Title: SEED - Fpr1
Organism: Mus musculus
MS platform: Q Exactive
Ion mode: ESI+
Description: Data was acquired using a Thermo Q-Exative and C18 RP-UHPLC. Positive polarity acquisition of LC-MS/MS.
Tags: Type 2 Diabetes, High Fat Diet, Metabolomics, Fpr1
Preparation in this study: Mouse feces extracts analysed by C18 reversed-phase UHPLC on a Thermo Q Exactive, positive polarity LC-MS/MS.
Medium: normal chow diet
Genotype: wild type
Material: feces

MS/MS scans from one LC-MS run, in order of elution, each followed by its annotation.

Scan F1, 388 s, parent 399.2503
strong (>30%): 199.0731 [C6H16O5P+] 57.0704 [C4H9+] 101.0961 [C6H13O+] 299.1613 [C12H28O6P+] 83.0857 [C6H11+]
medium (5-30%): 55.0547 [C4H7+] 98.9842 [H4O4P+] 143.0105 [C2H8O5P+] 399.2509 [precursor] 59.0496 [C3H7O+]
Assignment: Tri(butoxyethyl)phosphate, CCCCOCCOP(=O)(OCCOCCCC)OCCOCCCC; C18H39O7P, [M+H]+. No standard was run. Class: Organic phosphoric acids and derivatives.
Structure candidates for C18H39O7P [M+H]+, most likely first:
- Tri(butoxyethyl)phosphate, CCCCOCCOP(=O)(OCCOCCCC)OCCOCCCC: 0.97
- other: 0.03

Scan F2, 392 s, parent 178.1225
strong (>30%): 178.1227 [precursor] 119.0492 [C8H7O+ (loss of C3H9N)]
medium (5-30%): 58.0656 [C3H8N+] 91.0542 [C7H7+ (loss of C4H9NO)] 155.9749 88.0215
weak (<5%): 128.9509 59.0735 120.0524 146.9615
Assignment: Ion formula C11H16NO+; adduct and structure open.
Structure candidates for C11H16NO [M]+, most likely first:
- (3-formylphenyl)methyl-trimethylazanium, C[N+](C)(C)Cc1cccc(C=O)c1: 0.34
- (2-formylphenyl)methyl-trimethylazanium, C[N+](C)(C)Cc1ccccc1C=O: 0.27
- trimethyl(phenacyl)azanium, C[N+](C)(C)CC(=O)c1ccccc1: 0.16
- (4-formylphenyl)methyl-trimethylazanium, C[N+](C)(C)Cc1ccc(C=O)cc1: 0.04
- other: 0.19

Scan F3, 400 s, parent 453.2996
strong (>30%): 123.0805 [C8H11O+] 111.0804 [C7H11O+] 453.2997 [precursor]
medium (5-30%): 162.0223 89.0597 191.1434 [C13H19O+] 107.0855 [C8H11+] 165.1279 [C11H17O+] 95.0855 [C7H11+] 435.2913 [C29H39O3+ (loss of H2O)]
Assignment: Ion formula C29H41O4+; adduct and structure open.

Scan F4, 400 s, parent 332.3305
strong (>30%): 332.3309 [precursor] 91.0543 [C7H7+]
medium (5-30%): 240.2686 [C16H34N+ (loss of C7H8)] 58.0656 [C3H8N+]
weak (<5%): 149.0597 241.2714 92.0575
Assignment: Ion formula C23H42N+; adduct and structure open. Class: Benzene and substituted derivatives.

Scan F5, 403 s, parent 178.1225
strong (>30%): 178.1227 [precursor] 119.0492 [C8H7O+ (loss of C3H9N)]
medium (5-30%): 58.0656 [C3H8N+] 91.0543 [C7H7+ (loss of C4H9NO)] 88.0215
weak (<5%): 155.9745 128.9510 120.0527 59.0735
Assignment: Ion formula C11H16NO+; adduct and structure open.
Structure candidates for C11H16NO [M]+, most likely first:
- (3-formylphenyl)methyl-trimethylazanium, C[N+](C)(C)Cc1cccc(C=O)c1: 0.34
- (2-formylphenyl)methyl-trimethylazanium, C[N+](C)(C)Cc1ccccc1C=O: 0.27
- trimethyl(phenacyl)azanium, C[N+](C)(C)CC(=O)c1ccccc1: 0.16
- (4-formylphenyl)methyl-trimethylazanium, C[N+](C)(C)Cc1ccc(C=O)cc1: 0.04
- other: 0.19

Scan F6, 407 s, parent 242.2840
strong (>30%): 242.2843 [precursor]
medium (5-30%): 57.0704 [C4H9+] 71.0858 [C5H11+] 85.1013 [C6H13+] 159.9693 177.9800 131.9743 141.9589
weak (<5%): 80.9479 95.0854
Assignment: Ion formula C16H36N+; adduct and structure open. Class: Organonitrogen compounds.

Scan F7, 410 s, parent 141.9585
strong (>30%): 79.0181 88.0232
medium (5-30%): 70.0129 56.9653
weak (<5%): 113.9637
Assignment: Unassigned.

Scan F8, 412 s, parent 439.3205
strong (>30%): 123.0805 [C8H11O+] 111.0805 [C7H11O+] 439.3199 [precursor]
medium (5-30%): 421.3099 [C29H41O2+ (loss of H2O)] 191.1429 [C13H19O+] 147.1173 [C11H15+] 119.0857 [C9H11+] 179.1433 [C12H19O+] 95.0857 [C7H11+] 299.2368 [C21H31O+]
Assignment: Ion formula C29H43O3+; adduct and structure open.

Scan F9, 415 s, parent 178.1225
strong (>30%): 178.1226 [precursor] 119.0492 [C8H7O+ (loss of C3H9N)]
medium (5-30%): 58.0656 [C3H8N+] 91.0543 [C7H7+ (loss of C4H9NO)] 88.0216 155.9749
weak (<5%): 146.9611 128.9507 120.0523 149.0244
Assignment: Ion formula C11H16NO+; adduct and structure open. Class: Benzene and substituted derivatives.
Structure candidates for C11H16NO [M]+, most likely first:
- (3-formylphenyl)methyl-trimethylazanium, C[N+](C)(C)Cc1cccc(C=O)c1: 0.34
- (2-formylphenyl)methyl-trimethylazanium, C[N+](C)(C)Cc1ccccc1C=O: 0.27
- trimethyl(phenacyl)azanium, C[N+](C)(C)CC(=O)c1ccccc1: 0.16
- (4-formylphenyl)methyl-trimethylazanium, C[N+](C)(C)Cc1ccc(C=O)cc1: 0.04
- other: 0.19

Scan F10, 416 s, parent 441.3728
strong (>30%): 95.0855 [C7H11+] 107.0856 [C8H11+] 135.1169 [C10H15+] 121.1012 [C9H13+] 109.1012 [C8H13+] 83.0858 [C6H11+] 90.9767 133.1011 [C10H13+] 149.1327 [C11H17+]
medium (5-30%): 81.0701 [C6H9+]
Assignment: C30H49O2+; most likely C30H48O2 as [M+H]+. No structure assigned. Class: Prenol lipids.
Structure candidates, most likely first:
- Soyaspongenol C, CC1(C)C=CC2(C)CCC3(C)C(=CCC4C5(C)CCC(O)C(C)(CO)C5CCC43C)C2C1 as [M+H]+: 0.20
- soyasapogenol B, CC1(C)CC(O)C2(C)CCC3(C)C(=CCC4C5(C)CCC(O)C(C)(CO)C5CCC43C)C2C1 as [M+H-H2O]+: 0.08
- CC1C(=O)CCC2C1(C)CCC1C2(C)CCC2(C)C3CC(C)(CO)CCC3(CO)CCC12C as [M+H-H2O]+: 0.03
- other: 0.69

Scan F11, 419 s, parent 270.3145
strong (>30%): 270.3151 [precursor]
medium (5-30%): 57.0703 [C4H9+] 71.0859 [C5H11+] 85.1013 [C6H13+] 135.0025 95.0856 82.9448 69.0704 [C5H9+]
weak (<5%): 80.9477 105.1175
Assignment: Ion formula C18H40N+; adduct and structure open. Class: Organonitrogen compounds.

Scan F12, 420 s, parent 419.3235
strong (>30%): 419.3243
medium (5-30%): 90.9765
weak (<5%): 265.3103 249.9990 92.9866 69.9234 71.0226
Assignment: No confident match or formula.

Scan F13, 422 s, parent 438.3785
strong (>30%): 89.0598 133.0857 71.0858 [C5H11+] 57.0704 [C4H9+] 239.1492 [C10H23O6+] 85.1014 [C6H13+]
medium (5-30%): 90.9768 177.1130 80.9479 397.0301
Assignment: C23H52NO6+; most likely C23H48O6 as [M+NH4]+. No structure assigned. Class: Organooxygen compounds.
Structure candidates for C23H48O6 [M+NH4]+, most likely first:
- 2-[2-[2-[2-(2-tridecoxyethoxy)ethoxy]ethoxy]ethoxy]ethanol, CCCCCCCCCCCCCOCCOCCOCCOCCOCCO: 0.30
- CCCCCCCCCCCC(C)OCCOCCOCCOCCOCCO (in silico): 0.07
- other: 0.63

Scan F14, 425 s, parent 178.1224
strong (>30%): 178.1227 [precursor] 119.0492 [C8H7O+ (loss of C3H9N)]
medium (5-30%): 58.0656 [C3H8N+] 91.0542 [C7H7+ (loss of C4H9NO)] 88.0216
weak (<5%): 128.9506 155.9749 120.0525 146.9614
Assignment: Ion formula C11H16NO+; adduct and structure open. Class: Benzene and substituted derivatives.
Structure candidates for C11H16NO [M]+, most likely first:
- (3-formylphenyl)methyl-trimethylazanium, C[N+](C)(C)Cc1cccc(C=O)c1: 0.34
- (2-formylphenyl)methyl-trimethylazanium, C[N+](C)(C)Cc1ccccc1C=O: 0.27
- trimethyl(phenacyl)azanium, C[N+](C)(C)CC(=O)c1ccccc1: 0.16
- (4-formylphenyl)methyl-trimethylazanium, C[N+](C)(C)Cc1ccc(C=O)cc1: 0.04
- other: 0.19

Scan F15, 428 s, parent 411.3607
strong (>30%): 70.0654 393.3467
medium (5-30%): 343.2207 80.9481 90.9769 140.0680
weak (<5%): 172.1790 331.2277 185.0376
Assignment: Unknown.

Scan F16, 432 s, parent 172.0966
strong (>30%): 87.0441 [C4H7O2+ (loss of C4H7NO)]
medium (5-30%): 172.0970 [precursor] 89.0710 149.9406 72.0447 [C3H6NO+] 88.9527 150.0141 148.9770 131.9300 90.9033
Assignment: Ion formula C8H14NO3+; adduct and structure open.

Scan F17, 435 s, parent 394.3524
strong (>30%): 89.0598 195.1227 [C8H19O5+] 133.0860
medium (5-30%): 57.0704 [C4H9+] 71.0858 [C5H11+] 85.1014 [C6H13+] 377.3264 [C21H45O5+ (loss of NH3)] 85.0649 [C5H9O+] 151.0964 [C6H15O4+] 169.0261
Assignment: C21H48NO5+; most likely C21H44O5 as [M+NH4]+. No structure assigned. Class: Organooxygen compounds.
Structure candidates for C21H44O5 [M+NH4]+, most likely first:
- 2-[2-[2-(2-tridecoxyethoxy)ethoxy]ethoxy]ethanol, CCCCCCCCCCCCCOCCOCCOCCOCCO: 0.30
- 2-[2-[2-[2-(11-methyldodecoxy)ethoxy]ethoxy]ethoxy]ethanol, CC(C)CCCCCCCCCCOCCOCCOCCOCCO: 0.05
- other: 0.65

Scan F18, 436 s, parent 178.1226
strong (>30%): 178.1227 [precursor] 119.0493 [C8H7O+ (loss of C3H9N)]
medium (5-30%): 58.0656 [C3H8N+] 91.0542 [C7H7+ (loss of C4H9NO)] 88.0216
weak (<5%): 155.9748 128.9505 59.0735 149.0233
Assignment: Ion formula C11H16NO+; adduct and structure open.
Structure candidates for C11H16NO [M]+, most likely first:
- (3-formylphenyl)methyl-trimethylazanium, C[N+](C)(C)Cc1cccc(C=O)c1: 0.34
- (2-formylphenyl)methyl-trimethylazanium, C[N+](C)(C)Cc1ccccc1C=O: 0.27
- trimethyl(phenacyl)azanium, C[N+](C)(C)CC(=O)c1ccccc1: 0.16
- (4-formylphenyl)methyl-trimethylazanium, C[N+](C)(C)Cc1ccc(C=O)cc1: 0.04
- other: 0.19

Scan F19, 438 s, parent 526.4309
strong (>30%): 89.0598 133.0860
medium (5-30%): 327.2005 [C14H31O8+] 131.0703 [C6H11O3+] 57.0704 [C4H9+] 177.1119 71.0859 [C5H11+] 64.9780 225.1113 [C12H17O4+] 335.2969
Assignment: C27H60NO8+; most likely C27H56O8 as [M+NH4]+. No structure assigned. Class: Organooxygen compounds.
Structure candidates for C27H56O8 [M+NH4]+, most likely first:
- CCCCCCCCCCCCCOCCOCCOCCOCCOCCOCCOCCO: 0.19
- CCCCCCCCCCCC(C)OCCOCCOCCOCCOCCOCCOCCO (in silico): 0.10
- other: 0.71

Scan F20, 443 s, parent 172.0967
strong (>30%): 87.0442 [C4H7O2+ (loss of C4H7NO)]
medium (5-30%): 172.0973 [precursor] 89.0710 149.9404 72.0447 [C3H6NO+] 88.9525 131.9300 148.9770
weak (<5%): 90.9034 150.0144
Assignment: Ion formula C8H14NO3+; adduct and structure open.

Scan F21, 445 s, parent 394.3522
strong (>30%): 89.0597 195.1227 [C8H19O5+] 133.0858
medium (5-30%): 71.0858 [C5H11+] 57.0703 [C4H9+] 377.3258 [C21H45O5+ (loss of NH3)] 85.1012 [C6H13+] 177.1122
weak (<5%): 107.0702 [C4H11O3+] 88.1120
Assignment: C21H48NO5+; most likely C21H44O5 as [M+NH4]+. No structure assigned.
Structure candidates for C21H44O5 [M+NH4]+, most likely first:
- 2-[2-[2-(2-tridecoxyethoxy)ethoxy]ethoxy]ethanol, CCCCCCCCCCCCCOCCOCCOCCOCCO: 0.30
- 2-[2-[2-[2-(11-methyldodecoxy)ethoxy]ethoxy]ethoxy]ethanol, CC(C)CCCCCCCCCCOCCOCCOCCOCCO: 0.05
- other: 0.65

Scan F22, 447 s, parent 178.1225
strong (>30%): 178.1225 [precursor] 119.0491 [C8H7O+ (loss of C3H9N)]
medium (5-30%): 58.0656 [C3H8N+] 91.0542 [C7H7+ (loss of C4H9NO)] 155.9743
weak (<5%): 88.0216 146.9615 128.9509
Assignment: Ion formula C11H16NO+; adduct and structure open.
Structure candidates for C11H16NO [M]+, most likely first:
- (3-formylphenyl)methyl-trimethylazanium, C[N+](C)(C)Cc1cccc(C=O)c1: 0.34
- (2-formylphenyl)methyl-trimethylazanium, C[N+](C)(C)Cc1ccccc1C=O: 0.27
- trimethyl(phenacyl)azanium, C[N+](C)(C)CC(=O)c1ccccc1: 0.16
- (4-formylphenyl)methyl-trimethylazanium, C[N+](C)(C)Cc1ccc(C=O)cc1: 0.04
- other: 0.19

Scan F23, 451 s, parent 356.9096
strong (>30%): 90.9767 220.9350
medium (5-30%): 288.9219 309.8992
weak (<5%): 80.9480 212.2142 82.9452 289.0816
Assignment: Unassigned.

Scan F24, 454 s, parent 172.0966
strong (>30%): 87.0441 [C4H7O2+ (loss of C4H7NO)]
medium (5-30%): 172.0971 [precursor] 89.0709 149.9406 72.0446 [C3H6NO+] 90.9030 88.9525 131.9299
weak (<5%): 148.9770 83.0858
Assignment: Ion formula C8H14NO3+; adduct and structure open.

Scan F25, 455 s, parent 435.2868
strong (>30%): 169.0262 [C4H10O5P+] 112.9998 [CH6O4P+]
medium (5-30%): 81.0702 [C6H9+] 95.0853 [C7H11+] 90.9766 187.0362 [C4H12O6P+] 109.1013 [C8H13+] 83.0856 [C6H11+] 67.0546 [C5H7+] 97.1013 [C7H13+]
Assignment: C22H44O6P+; most likely C22H43O6P as [M+H]+. No structure assigned.
Structure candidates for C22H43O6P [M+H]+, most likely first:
- CCCCCCCCC=CCCCCCCC=COCC(O)COP(=O)(O)OC (in silico): 0.15
- other: 0.85

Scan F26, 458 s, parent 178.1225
strong (>30%): 178.1227 [precursor] 119.0492 [C8H7O+ (loss of C3H9N)]
medium (5-30%): 58.0656 [C3H8N+] 91.0542 [C7H7+ (loss of C4H9NO)]
weak (<5%): 88.0215 155.9747 128.9507 59.0734 161.0592
Assignment: Ion formula C11H16NO+; adduct and structure open. Class: Benzene and substituted derivatives.
Structure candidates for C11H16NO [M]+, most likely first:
- (3-formylphenyl)methyl-trimethylazanium, C[N+](C)(C)Cc1cccc(C=O)c1: 0.34
- (2-formylphenyl)methyl-trimethylazanium, C[N+](C)(C)Cc1ccccc1C=O: 0.27
- trimethyl(phenacyl)azanium, C[N+](C)(C)CC(=O)c1ccccc1: 0.16
- (4-formylphenyl)methyl-trimethylazanium, C[N+](C)(C)Cc1ccc(C=O)cc1: 0.04
- other: 0.19

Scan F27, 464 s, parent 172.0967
strong (>30%): 87.0442 [C4H7O2+ (loss of C4H7NO)]
medium (5-30%): 172.0972 [precursor] 89.0710 72.0447 [C3H6NO+] 149.9404
weak (<5%): 131.9299 90.9033 130.0612 88.9528 83.0856
Assignment: Ion formula C8H14NO3+; adduct and structure open.

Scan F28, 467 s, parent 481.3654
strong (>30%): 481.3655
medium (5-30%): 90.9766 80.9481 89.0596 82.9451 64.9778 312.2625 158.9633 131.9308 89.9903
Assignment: Unknown.

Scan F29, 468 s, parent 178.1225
strong (>30%): 178.1226 [precursor] 119.0492 [C8H7O+ (loss of C3H9N)]
medium (5-30%): 58.0656 [C3H8N+] 91.0541 [C7H7+ (loss of C4H9NO)]
weak (<5%): 88.0216 155.9746 120.0522 128.9509 59.0733 164.8333
Assignment: Ion formula C11H16NO+; adduct and structure open. Class: Benzene and substituted derivatives.
Structure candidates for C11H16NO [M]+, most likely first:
- (3-formylphenyl)methyl-trimethylazanium, C[N+](C)(C)Cc1cccc(C=O)c1: 0.34
- (2-formylphenyl)methyl-trimethylazanium, C[N+](C)(C)Cc1ccccc1C=O: 0.27
- trimethyl(phenacyl)azanium, C[N+](C)(C)CC(=O)c1ccccc1: 0.16
- (4-formylphenyl)methyl-trimethylazanium, C[N+](C)(C)Cc1ccc(C=O)cc1: 0.04
- other: 0.19

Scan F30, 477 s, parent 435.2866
strong (>30%): 169.0262 [C4H10O5P+] 112.9998 [CH6O4P+]
medium (5-30%): 95.0855 [C7H11+] 81.0701 [C6H9+] 90.9767 109.1013 [C8H13+] 187.0367 [C4H12O6P+] 162.9978 83.0857 [C6H11+] 69.0703 [C5H9+]
Assignment: C22H44O6P+; most likely C22H43O6P as [M+H]+. No structure assigned.
Structure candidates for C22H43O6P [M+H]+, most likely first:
- CCCCCCCCC=CCCCCCCC=COCC(O)COP(=O)(O)OC (in silico): 0.15
- other: 0.85

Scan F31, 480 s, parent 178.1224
strong (>30%): 178.1225 [precursor] 119.0491 [C8H7O+ (loss of C3H9N)]
medium (5-30%): 58.0656 [C3H8N+] 91.0543 [C7H7+ (loss of C4H9NO)]
weak (<5%): 88.0215 155.9744 120.0524 59.0733 137.9635
Assignment: Ion formula C11H16NO+; adduct and structure open. Class: Benzene and substituted derivatives.
Structure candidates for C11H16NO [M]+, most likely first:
- (3-formylphenyl)methyl-trimethylazanium, C[N+](C)(C)Cc1cccc(C=O)c1: 0.34
- (2-formylphenyl)methyl-trimethylazanium, C[N+](C)(C)Cc1ccccc1C=O: 0.27
- trimethyl(phenacyl)azanium, C[N+](C)(C)CC(=O)c1ccccc1: 0.16
- (4-formylphenyl)methyl-trimethylazanium, C[N+](C)(C)Cc1ccc(C=O)cc1: 0.04
- other: 0.19

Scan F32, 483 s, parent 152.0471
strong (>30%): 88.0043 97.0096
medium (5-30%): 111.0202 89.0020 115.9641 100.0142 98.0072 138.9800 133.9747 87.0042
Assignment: No confident match or formula.

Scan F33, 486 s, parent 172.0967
strong (>30%): 87.0442 [C4H7O2+ (loss of C4H7NO)]
medium (5-30%): 172.0971 [precursor] 89.0710 72.0447 [C3H6NO+]
weak (<5%): 86.0601 130.0610 149.9407 88.0476
Assignment: Ion formula C8H14NO3+; adduct and structure open.

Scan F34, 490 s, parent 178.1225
strong (>30%): 178.1226 [precursor] 119.0492 [C8H7O+ (loss of C3H9N)]
medium (5-30%): 58.0656 [C3H8N+] 91.0543 [C7H7+ (loss of C4H9NO)] 88.0218
weak (<5%): 155.9750 155.9339 136.0863 128.9500 102.9483
Assignment: Ion formula C11H16NO+; adduct and structure open.
Structure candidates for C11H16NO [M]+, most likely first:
- (3-formylphenyl)methyl-trimethylazanium, C[N+](C)(C)Cc1cccc(C=O)c1: 0.34
- (2-formylphenyl)methyl-trimethylazanium, C[N+](C)(C)Cc1ccccc1C=O: 0.27
- trimethyl(phenacyl)azanium, C[N+](C)(C)CC(=O)c1ccccc1: 0.16
- (4-formylphenyl)methyl-trimethylazanium, C[N+](C)(C)Cc1ccc(C=O)cc1: 0.04
- other: 0.19

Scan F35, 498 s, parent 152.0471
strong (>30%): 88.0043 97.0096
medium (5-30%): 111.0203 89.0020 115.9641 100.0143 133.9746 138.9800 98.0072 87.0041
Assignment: Unknown.

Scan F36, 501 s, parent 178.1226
strong (>30%): 178.1227 [precursor] 119.0493 [C8H7O+ (loss of C3H9N)]
medium (5-30%): 58.0656 [C3H8N+] 91.0542 [C7H7+ (loss of C4H9NO)]
weak (<5%): 88.0216 155.9747 59.0734 120.0526
Assignment: Ion formula C11H16NO+; adduct and structure open.
Structure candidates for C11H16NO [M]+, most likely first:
- (3-formylphenyl)methyl-trimethylazanium, C[N+](C)(C)Cc1cccc(C=O)c1: 0.34
- (2-formylphenyl)methyl-trimethylazanium, C[N+](C)(C)Cc1ccccc1C=O: 0.27
- trimethyl(phenacyl)azanium, C[N+](C)(C)CC(=O)c1ccccc1: 0.16
- (4-formylphenyl)methyl-trimethylazanium, C[N+](C)(C)Cc1ccc(C=O)cc1: 0.04
- other: 0.19

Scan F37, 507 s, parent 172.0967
strong (>30%): 87.0441 [C4H7O2+ (loss of C4H7NO)]
medium (5-30%): 172.0971 [precursor] 89.0710 72.0447 [C3H6NO+] 130.0614
weak (<5%): 149.9406 83.0858 86.0602 130.1594
Assignment: Ion formula C8H14NO3+; adduct and structure open.

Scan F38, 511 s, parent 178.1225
strong (>30%): 178.1227 [precursor] 119.0492 [C8H7O+ (loss of C3H9N)]
medium (5-30%): 58.0656 [C3H8N+] 91.0541 [C7H7+ (loss of C4H9NO)] 88.0216
weak (<5%): 155.9749 59.0735 120.0525 136.0871
Assignment: Ion formula C11H16NO+; adduct and structure open. Class: Benzene and substituted derivatives.
Structure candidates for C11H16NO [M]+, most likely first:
- (3-formylphenyl)methyl-trimethylazanium, C[N+](C)(C)Cc1cccc(C=O)c1: 0.34
- (2-formylphenyl)methyl-trimethylazanium, C[N+](C)(C)Cc1ccccc1C=O: 0.27
- trimethyl(phenacyl)azanium, C[N+](C)(C)CC(=O)c1ccccc1: 0.16
- (4-formylphenyl)methyl-trimethylazanium, C[N+](C)(C)Cc1ccc(C=O)cc1: 0.04
- other: 0.19
